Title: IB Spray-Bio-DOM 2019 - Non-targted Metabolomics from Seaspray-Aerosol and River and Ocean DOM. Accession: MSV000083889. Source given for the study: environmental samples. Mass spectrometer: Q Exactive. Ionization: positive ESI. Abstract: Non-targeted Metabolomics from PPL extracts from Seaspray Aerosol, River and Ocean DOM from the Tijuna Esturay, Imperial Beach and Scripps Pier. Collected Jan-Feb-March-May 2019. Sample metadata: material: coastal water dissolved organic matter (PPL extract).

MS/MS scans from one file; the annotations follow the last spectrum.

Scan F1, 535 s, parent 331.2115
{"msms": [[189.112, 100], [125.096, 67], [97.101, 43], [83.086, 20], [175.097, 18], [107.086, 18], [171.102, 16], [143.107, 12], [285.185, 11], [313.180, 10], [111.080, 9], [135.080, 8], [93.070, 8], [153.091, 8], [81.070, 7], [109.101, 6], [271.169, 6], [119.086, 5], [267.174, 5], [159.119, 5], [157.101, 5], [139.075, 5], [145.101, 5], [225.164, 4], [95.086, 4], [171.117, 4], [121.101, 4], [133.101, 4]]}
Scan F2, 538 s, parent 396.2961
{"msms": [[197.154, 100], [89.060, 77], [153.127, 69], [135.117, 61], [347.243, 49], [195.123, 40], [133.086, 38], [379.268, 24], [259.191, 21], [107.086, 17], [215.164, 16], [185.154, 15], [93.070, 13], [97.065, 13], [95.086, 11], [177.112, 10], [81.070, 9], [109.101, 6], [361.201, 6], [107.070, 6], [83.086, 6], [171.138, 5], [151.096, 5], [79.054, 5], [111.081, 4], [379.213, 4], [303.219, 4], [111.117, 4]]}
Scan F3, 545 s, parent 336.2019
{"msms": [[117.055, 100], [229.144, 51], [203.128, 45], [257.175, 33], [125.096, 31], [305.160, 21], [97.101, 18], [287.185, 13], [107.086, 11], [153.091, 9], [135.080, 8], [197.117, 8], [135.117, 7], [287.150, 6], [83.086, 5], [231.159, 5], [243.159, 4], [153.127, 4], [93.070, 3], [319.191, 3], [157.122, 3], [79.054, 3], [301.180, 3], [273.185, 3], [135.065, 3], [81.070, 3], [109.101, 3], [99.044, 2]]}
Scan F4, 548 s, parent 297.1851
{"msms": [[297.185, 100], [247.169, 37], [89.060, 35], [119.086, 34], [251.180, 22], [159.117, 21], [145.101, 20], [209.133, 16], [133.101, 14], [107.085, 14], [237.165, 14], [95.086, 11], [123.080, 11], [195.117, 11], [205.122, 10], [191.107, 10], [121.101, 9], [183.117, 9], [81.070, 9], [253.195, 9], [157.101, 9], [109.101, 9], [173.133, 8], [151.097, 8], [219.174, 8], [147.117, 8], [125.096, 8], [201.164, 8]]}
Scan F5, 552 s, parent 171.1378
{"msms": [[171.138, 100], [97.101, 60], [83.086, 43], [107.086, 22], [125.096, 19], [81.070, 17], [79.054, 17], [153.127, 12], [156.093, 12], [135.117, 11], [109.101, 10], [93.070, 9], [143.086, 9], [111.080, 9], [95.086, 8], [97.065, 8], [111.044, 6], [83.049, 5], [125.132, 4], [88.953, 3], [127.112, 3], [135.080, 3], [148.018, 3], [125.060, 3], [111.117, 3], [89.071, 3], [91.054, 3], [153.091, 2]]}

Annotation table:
F1 (331.2115): C17H31O6+; most likely C17H30O6 as [M+H]+. No structure assigned.
Fragment ions: 81.070 C6H9+ | 83.086 C6H11+ | 93.070 C7H9+ | 95.086 C7H11+ | 97.101 C7H13+ | 107.086 C8H11+ | 109.101 C8H13+ | 111.080 C7H11O+ | 119.086 C9H11+ | 121.101 C9H13+ | 125.096 C8H13O+ | 133.101 C10H13+ loss of C7H18O6 | 135.080 C9H11O+ loss of C8H20O5 | 139.075 C8H11O2+ loss of C9H20O4 | 143.107 C8H15O2+ loss of C9H16O4 | 145.101 C11H13+ loss of C6H18O6 | 153.091 C9H13O2+ loss of C8H18O4 | 157.101 C12H13+ loss of C5H18O6 | 171.102 C9H15O3+ loss of C8H16O3 | 171.117 C13H15+ loss of C4H16O6 | 175.097 C8H15O4+ loss of C9H16O2 | 189.112 C9H17O4+ loss of C8H14O2
F2 (396.2961): C19H42NO7+; most likely C19H38O7 as [M+NH4]+. No structure assigned.
Structure candidates for C19H38O7 [M+NH4]+, most likely first: COC(=O)CCCCCCCCCOCCOCCOCCOCCO (in silico) (10%) | not listed (90%)
Fragment ions: 79.054 C6H7+ | 81.070 C6H9+ | 83.086 C6H11+ | 89.060 C4H9O2+ | 93.070 C7H9+ | 95.086 C7H11+ | 97.065 C6H9O+ | 107.070 C4H11O3+ | 107.086 C8H11+ | 109.101 C8H13+ | 111.081 C7H11O+ | 133.086 C6H13O3+ | 135.117 C10H15+ | 151.096 C6H15O4+ | 153.127 C10H17O+ | 171.138 C10H19O2+ | 177.112 C8H17O4+ | 185.154 C11H21O2+ | 195.123 C8H19O5+ | 197.154 C12H21O2+ loss of C7H21NO5 | 215.164 C12H23O3+ loss of C7H19NO4 | 347.243 C18H35O6+ loss of CH7NO | 379.268 C19H39O7+ loss of NH3
F3 (336.2019): C15H30NO7+; most likely C15H26O7 as [M+NH4]+. No structure assigned.
Fragment ions: 83.086 C6H11+ | 97.101 C7H13+ | 107.086 C8H11+ | 117.055 C5H9O3+ | 125.096 C8H13O+ | 135.080 C9H11O+ | 135.117 C10H15+ | 153.091 C9H13O2+ loss of C6H17NO5 | 203.128 C10H19O4+ loss of C5H11NO3 | 229.144 C12H21O4+ loss of C3H9NO3 | 231.159 C12H23O4+ loss of C3H7NO3 | 243.159 C13H23O4+ loss of C2H7NO3 | 257.175 C14H25O4+ loss of CH5NO3 | 287.150 C14H23O6+ loss of CH7NO | 305.160 C14H25O7+ loss of CH5N
F4 (297.1851): Composition C20H25O2+; not identified further.
Fragment ions: 81.070 C6H9+ | 95.086 C7H11+ | 107.085 C8H11+ loss of C12H14O2 | 109.101 C8H13+ loss of C12H12O2 | 119.086 C9H11+ loss of C11H14O2 | 121.101 C9H13+ loss of C11H12O2 | 123.080 C8H11O+ loss of C12H14O | 125.096 C8H13O+ loss of C12H12O | 133.101 C10H13+ loss of C10H12O2 | 145.101 C11H13+ loss of C9H12O2 | 147.117 C11H15+ loss of C9H10O2 | 157.101 C12H13+ loss of C8H12O2 | 159.117 C12H15+ loss of C8H10O2 | 173.133 C13H17+ loss of C7H8O2 | 183.117 C14H15+ loss of C6H10O2 | 191.107 C12H15O2+ loss of C8H10 | 195.117 C15H15+ loss of C5H10O2 | 201.164 C15H21+ loss of C5H4O2 | 205.122 C13H17O2+ loss of C7H8 | 209.133 C16H17+ loss of C4H8O2 | 247.169 C16H23O2+ loss of C4H2 | 251.180 C19H23+ loss of CH2O2 | 253.195 C19H25+ loss of CO2 | 297.185 C20H25O2+ (precursor)
F5 (171.1378): Composition C10H19O2+; not identified further.
Fragment ions: 79.054 C6H7+ loss of C4H12O2 | 81.070 C6H9+ loss of C4H10O2 | 83.049 C5H7O+ loss of C5H12O | 83.086 C6H11+ loss of C4H8O2 | 91.054 C7H7+ loss of C3H12O2 | 93.070 C7H9+ loss of C3H10O2 | 95.086 C7H11+ loss of C3H8O2 | 97.065 C6H9O+ loss of C4H10O | 97.101 C7H13+ loss of C3H6O2 | 107.086 C8H11+ loss of C2H8O2 | 109.101 C8H13+ loss of C2H6O2 | 111.080 C7H11O+ loss of C3H8O | 111.117 C8H15+ loss of C2H4O2 | 125.096 C8H13O+ loss of C2H6O | 125.132 C9H17+ loss of CH2O2 | 127.112 C8H15O+ loss of C2H4O | 135.117 C10H15+ loss of 2 H2O | 153.127 C10H17O+ loss of H2O | 171.138 C10H19O2+ (precursor)
